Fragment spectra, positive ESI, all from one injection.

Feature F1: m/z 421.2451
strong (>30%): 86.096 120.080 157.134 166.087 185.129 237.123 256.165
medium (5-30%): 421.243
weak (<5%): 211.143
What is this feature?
Ion C21H33N4O5+, likely [M+H]+ of C21H32N4O5; structure open. It comes off at 6.2 min.
Structure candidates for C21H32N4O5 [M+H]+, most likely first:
  CC(C)CC(N)C(=O)NC(C)C(=O)NC(C)C(=O)NC(Cc1ccccc1)C(=O)O (in silico), p=16%
  CCC(C)C(N)C(=O)NC(C)C(=O)NC(C)C(=O)NC(Cc1ccccc1)C(=O)O (in silico), p=3%
  not listed, p=81%
Assigned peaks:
  421.243 C21H33N4O5+ (precursor)
  256.165 C12H22N3O3+
  237.123 C12H17N2O3+
  185.129 C9H17N2O2+
  166.087 C9H12NO2+
  157.134 C8H17N2O+
  120.080 C8H10N+
  86.096 C5H12N+

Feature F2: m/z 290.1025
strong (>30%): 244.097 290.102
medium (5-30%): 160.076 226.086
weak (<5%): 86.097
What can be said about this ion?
Ion C15H16NO5+, likely [M+H]+ of C15H15NO5; structure open. It comes off at 6.4 min.
Assigned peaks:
  290.102 C15H16NO5+ (precursor)
  244.097 C14H14NO3+
  226.086 C14H12NO2+
  160.076 C10H10NO+

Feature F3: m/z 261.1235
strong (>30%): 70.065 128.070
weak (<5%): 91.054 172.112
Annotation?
Ion C14H17N2O3+, likely [M+H]+ of C14H16N2O3; structure open. It comes off at 4.1 min.
Assigned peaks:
  172.112 C12H14N+
  128.070 C6H10NO2+
  70.065 C4H8N+

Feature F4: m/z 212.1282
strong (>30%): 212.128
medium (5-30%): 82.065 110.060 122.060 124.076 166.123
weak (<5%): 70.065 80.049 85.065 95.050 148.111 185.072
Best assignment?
Ion C11H18NO3+, likely [M+H]+ of C11H17NO3; structure open. It comes off at 4.9 min.
Assigned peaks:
  212.128 C11H18NO3+ (precursor)
  166.123 C10H16NO+
  148.111 C10H14N+
  124.076 C7H10NO+
  122.060 C7H8NO+
  110.060 C6H8NO+
  95.050 C6H7O+
  85.065 C5H9O+
  82.065 C5H8N+
  80.049 C5H6N+
  70.065 C4H8N+

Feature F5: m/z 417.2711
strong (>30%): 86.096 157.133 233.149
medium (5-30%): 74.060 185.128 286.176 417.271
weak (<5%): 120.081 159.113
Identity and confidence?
Ion C19H37N4O6+, likely [M+H]+ of C19H36N4O6; structure open. It comes off at 5.7 min.
Assigned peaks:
  417.271 C19H37N4O6+ (precursor)
  286.176 C13H24N3O4+
  233.149 C10H21N2O4+
  185.128 C9H17N2O2+
  159.113 C7H15N2O2+
  157.133 C8H17N2O+
  120.081 C8H10N+
  86.096 C5H12N+
  74.060 C3H8NO+

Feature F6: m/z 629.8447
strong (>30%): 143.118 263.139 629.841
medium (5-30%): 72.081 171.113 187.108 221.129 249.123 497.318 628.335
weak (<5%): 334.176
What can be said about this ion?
Unassigned. It comes off at 6.9 min.

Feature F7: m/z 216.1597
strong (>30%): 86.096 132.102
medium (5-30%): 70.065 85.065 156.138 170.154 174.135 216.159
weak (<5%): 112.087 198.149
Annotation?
The ion is C11H22NO3+. Class: Carboxylic acids and derivatives. It comes off at 7.2 min.
Assigned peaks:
  216.159 C11H22NO3+ (precursor)
  170.154 C10H20NO+
  156.138 C9H18NO+
  132.102 C6H14NO2+
  86.096 C5H12N+
  85.065 C5H9O+
  70.065 C4H8N+

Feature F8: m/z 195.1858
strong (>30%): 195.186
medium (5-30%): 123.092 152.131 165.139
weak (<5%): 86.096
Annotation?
The ion is C12H23N2+. It comes off at 6.4 min.
Assigned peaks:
  195.186 C12H23N2+ (precursor)
  165.139 C10H17N2+
  123.092 C7H11N2+
  86.096 C5H12N+

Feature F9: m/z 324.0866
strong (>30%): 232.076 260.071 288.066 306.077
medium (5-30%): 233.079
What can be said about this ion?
Ion C18H14NO5+, likely [M+H]+ of C18H13NO5; structure open. It comes off at 7.3 min.
Assigned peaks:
  306.077 C18H12NO4+
  288.066 C18H10NO3+
  260.071 C17H10NO2+
  232.076 C16H10NO+

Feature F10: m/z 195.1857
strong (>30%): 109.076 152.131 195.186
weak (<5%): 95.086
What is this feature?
The ion is C12H23N2+. It comes off at 6.6 min.
Assigned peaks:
  195.186 C12H23N2+ (precursor)
  109.076 C6H9N2+
  95.086 C7H11+

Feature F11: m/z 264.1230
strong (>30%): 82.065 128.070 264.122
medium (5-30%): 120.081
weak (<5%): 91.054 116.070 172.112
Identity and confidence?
The ion is C14H18NO4+. It comes off at 4.2 min.
Assigned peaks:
  264.122 C14H18NO4+ (precursor)
  172.112 C12H14N+
  128.070 C6H10NO2+
  120.081 C8H10N+
  82.065 C5H8N+

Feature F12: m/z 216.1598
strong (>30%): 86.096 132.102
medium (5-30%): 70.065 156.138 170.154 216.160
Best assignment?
Ion C11H22NO3+, likely [M+H]+ of C11H21NO3; structure open. Class: Carboxylic acids and derivatives. It comes off at 7.2 min.
Assigned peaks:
  216.160 C11H22NO3+ (precursor)
  170.154 C10H20NO+
  156.138 C9H18NO+
  132.102 C6H14NO2+
  86.096 C5H12N+
  70.065 C4H8N+

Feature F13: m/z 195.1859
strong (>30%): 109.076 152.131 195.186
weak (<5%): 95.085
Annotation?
The ion is C12H23N2+. It comes off at 6.6 min.
Assigned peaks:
  195.186 C12H23N2+ (precursor)
  109.076 C6H9N2+

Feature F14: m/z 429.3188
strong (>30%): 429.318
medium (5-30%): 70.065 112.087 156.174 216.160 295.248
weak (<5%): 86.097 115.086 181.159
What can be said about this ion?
Ion C20H41N6O4+, likely [M+H]+ of C20H40N6O4; structure open. Class: Carboxylic acids and derivatives. It comes off at 7.4 min.
Structure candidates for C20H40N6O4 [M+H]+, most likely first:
  CCCCCCCCCC(CC(=O)NCC(=O)O)NC(=O)C(N)CCCN=C(N)N (in silico), p=13%
  not listed, p=87%
Assigned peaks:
  429.318 C20H41N6O4+ (precursor)
  295.248 C16H31N4O+
  216.160 C11H22NO3+
  181.159 C12H21O+
  156.174 C10H22N+
  115.086 C5H11N2O+
  112.087 C5H10N3+
  86.097 C5H12N+
  70.065 C4H8N+

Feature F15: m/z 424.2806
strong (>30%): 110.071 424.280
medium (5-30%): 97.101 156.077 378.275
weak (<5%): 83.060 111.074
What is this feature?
Ion C22H38N3O5+, likely [M+H]+ of C22H37N3O5; structure open. It comes off at 7.4 min.
Structure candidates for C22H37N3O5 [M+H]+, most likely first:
  O=C(O)CCCCCCCCCCCCCCC(=O)NC(Cc1cnc[nH]1)C(=O)O (in silico), p=13%
  CCCCCCCC(=O)OCCCCCCCC(=O)NC(Cc1cnc[nH]1)C(=O)O (in silico), p=3%
  not listed, p=84%
Assigned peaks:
  424.280 C22H38N3O5+ (precursor)
  378.275 C21H36N3O3+
  156.077 C6H10N3O2+
  110.071 C5H8N3+
  97.101 C7H13+
  83.060 C4H7N2+

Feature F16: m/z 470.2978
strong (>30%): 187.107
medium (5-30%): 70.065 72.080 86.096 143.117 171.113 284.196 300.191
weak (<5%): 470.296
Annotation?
Ion C22H40N5O6+, likely [M+H]+ of C22H39N5O6; structure open. It comes off at 5.0 min.
Structure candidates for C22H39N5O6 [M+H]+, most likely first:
  CCC(C)C(NC(=O)CNC(=O)C(N)CC(C)C)C(=O)N1CCCC1C(=O)NC(C)C(=O)O (in silico), p=7%
  CC(C)CC(NC(=O)CN)C(=O)NC(CC(C)C)C(=O)N1CCCC1C(=O)NC(C)C(=O)O (in silico), p=3%
  not listed, p=90%
Assigned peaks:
  470.296 C22H40N5O6+ (precursor)
  300.191 C14H26N3O4+
  284.196 C14H26N3O3+
  187.107 C8H15N2O3+
  171.113 C8H15N2O2+
  143.117 C7H15N2O+
  86.096 C5H12N+
  72.080 C4H10N+
  70.065 C4H8N+

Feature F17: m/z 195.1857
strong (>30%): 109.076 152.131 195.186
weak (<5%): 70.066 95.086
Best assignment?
The ion is C12H23N2+. It comes off at 6.6 min.
Assigned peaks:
  195.186 C12H23N2+ (precursor)
  109.076 C6H9N2+

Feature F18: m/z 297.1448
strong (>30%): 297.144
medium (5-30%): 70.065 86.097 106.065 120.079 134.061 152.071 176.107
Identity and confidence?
The ion is C14H21N2O5+. Class: Carboxylic acids and derivatives. It comes off at 5.2 min.
Assigned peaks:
  297.144 C14H21N2O5+ (precursor)
  176.107 C11H14NO+
  152.071 C8H10NO2+
  134.061 C8H8NO+
  106.065 C7H8N+
  86.097 C5H12N+
  70.065 C4H8N+

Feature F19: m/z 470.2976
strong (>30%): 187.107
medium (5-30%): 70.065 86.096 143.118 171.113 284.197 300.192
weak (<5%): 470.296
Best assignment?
Ion C22H40N5O6+, likely [M+H]+ of C22H39N5O6; structure open. It comes off at 5.0 min.
Structure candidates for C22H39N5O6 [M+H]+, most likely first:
  CCC(C)C(NC(=O)CNC(=O)C(N)CC(C)C)C(=O)N1CCCC1C(=O)NC(C)C(=O)O (in silico), p=7%
  CC(C)CC(NC(=O)CN)C(=O)NC(CC(C)C)C(=O)N1CCCC1C(=O)NC(C)C(=O)O (in silico), p=3%
  not listed, p=90%
Assigned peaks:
  470.296 C22H40N5O6+ (precursor)
  300.192 C14H26N3O4+
  284.197 C14H26N3O3+
  187.107 C8H15N2O3+
  171.113 C8H15N2O2+
  143.118 C7H15N2O+
  86.096 C5H12N+
  70.065 C4H8N+

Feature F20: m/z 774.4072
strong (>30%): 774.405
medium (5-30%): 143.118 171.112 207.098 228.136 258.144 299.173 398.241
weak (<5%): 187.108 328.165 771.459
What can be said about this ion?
Not annotated. It comes off at 6.7 min.

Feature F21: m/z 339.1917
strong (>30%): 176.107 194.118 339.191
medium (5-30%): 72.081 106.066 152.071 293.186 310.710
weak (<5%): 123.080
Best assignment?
Ion C17H27N2O5+, likely [M+H]+ of C17H26N2O5; structure open. It comes off at 7.4 min.
Assigned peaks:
  339.191 C17H27N2O5+ (precursor)
  293.186 C16H25N2O3+
  194.118 C11H16NO2+
  176.107 C11H14NO+
  152.071 C8H10NO2+
  123.080 C8H11O+
  106.066 C7H8N+
  72.081 C4H10N+

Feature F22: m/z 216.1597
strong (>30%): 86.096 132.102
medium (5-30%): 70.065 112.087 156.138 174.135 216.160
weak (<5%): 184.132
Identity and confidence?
Ion C11H22NO3+, likely [M+H]+ of C11H21NO3; structure open. It comes off at 7.2 min.
Structure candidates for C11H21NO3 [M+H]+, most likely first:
  4-methyl-2-(3-methylbutanoylamino)pentanoic acid, CC(C)CC(=O)NC(CC(C)C)C(=O)O (in silico), p=5%
  4-methyl-2-(2-methylbutanoylamino)pentanoic acid, CCC(C)C(=O)NC(CC(C)C)C(=O)O, p=5%
  not listed, p=90%
Assigned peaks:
  216.160 C11H22NO3+ (precursor)
  156.138 C9H18NO+
  132.102 C6H14NO2+
  86.096 C5H12N+
  70.065 C4H8N+

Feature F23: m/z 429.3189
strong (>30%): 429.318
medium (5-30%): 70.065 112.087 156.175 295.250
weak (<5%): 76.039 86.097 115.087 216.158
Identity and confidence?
Ion C20H41N6O4+, likely [M+H]+ of C20H40N6O4; structure open. It comes off at 7.4 min.
Structure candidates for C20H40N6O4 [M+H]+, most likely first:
  CCCCCCCCCC(CC(=O)NCC(=O)O)NC(=O)C(N)CCCN=C(N)N (in silico), p=13%
  not listed, p=87%
Assigned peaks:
  429.318 C20H41N6O4+ (precursor)
  216.158 C11H22NO3+
  156.175 C10H22N+
  115.087 C5H11N2O+
  112.087 C5H10N3+
  86.097 C5H12N+
  76.039 C2H6NO2+
  70.065 C4H8N+

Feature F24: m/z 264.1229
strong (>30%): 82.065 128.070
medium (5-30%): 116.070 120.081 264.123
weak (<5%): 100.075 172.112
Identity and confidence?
The ion is C14H18NO4+. It comes off at 4.2 min.
Assigned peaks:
  264.123 C14H18NO4+ (precursor)
  172.112 C12H14N+
  128.070 C6H10NO2+
  120.081 C8H10N+
  116.070 C5H10NO2+
  82.065 C5H8N+

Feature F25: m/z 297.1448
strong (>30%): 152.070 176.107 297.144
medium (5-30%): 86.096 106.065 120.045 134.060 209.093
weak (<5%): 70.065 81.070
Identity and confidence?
The ion is C14H21N2O5+. It comes off at 5.2 min.
Assigned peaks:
  297.144 C14H21N2O5+ (precursor)
  209.093 C10H13N2O3+
  176.107 C11H14NO+
  152.070 C8H10NO2+
  134.060 C8H8NO+
  120.045 C7H6NO+
  106.065 C7H8N+
  86.096 C5H12N+
  81.070 C6H9+
  70.065 C4H8N+

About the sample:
Species: Pseudoalteromonas
Instrument: impact II
Extract: Wet
Strain: Of7-H1
Medium: agar
Title: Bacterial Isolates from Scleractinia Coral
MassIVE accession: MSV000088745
